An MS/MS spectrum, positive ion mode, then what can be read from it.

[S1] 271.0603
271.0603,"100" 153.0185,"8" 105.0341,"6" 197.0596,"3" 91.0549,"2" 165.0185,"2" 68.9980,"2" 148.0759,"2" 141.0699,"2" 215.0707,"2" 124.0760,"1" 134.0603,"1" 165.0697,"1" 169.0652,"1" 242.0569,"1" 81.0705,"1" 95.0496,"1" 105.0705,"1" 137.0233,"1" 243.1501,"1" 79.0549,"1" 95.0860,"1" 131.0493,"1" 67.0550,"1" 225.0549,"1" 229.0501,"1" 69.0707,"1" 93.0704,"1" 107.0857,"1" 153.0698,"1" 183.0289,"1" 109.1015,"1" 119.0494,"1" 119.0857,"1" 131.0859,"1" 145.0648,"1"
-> The ion is C15H11O5+. (p = 1.00). CE 27.5.
Assigned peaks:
  271.0603 C15H11O5+ (precursor)
  229.0501 C13H9O4+ loss of C2H2O
  225.0549 C14H9O3+ loss of CH2O2
  215.0707 C13H11O3+ loss of C2O2
  197.0596 C13H9O2+ loss of C2H2O3
  183.0289 C8H7O5+ loss of C7H4
  169.0652 C12H9O+ loss of C3H2O4
  165.0697 C13H9+ loss of C2H2O5
  165.0185 C8H5O4+ loss of C7H6O
  153.0698 C12H9+ loss of C3H2O5
  153.0185 C7H5O4+ loss of C8H6O
  141.0699 C11H9+ loss of C4H2O5
  137.0233 C7H5O3+ loss of C8H6O2
  131.0493 C9H7O+ loss of C6H4O4
  119.0494 C8H7O+ loss of C7H4O4
  105.0341 C7H5O+ loss of C8H6O4
  91.0549 C7H7+ loss of C8H4O5
  68.9980 C3HO2+

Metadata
Organism listed for the study: Nephrolepis auriculata
Instrument: Q Exactive
Data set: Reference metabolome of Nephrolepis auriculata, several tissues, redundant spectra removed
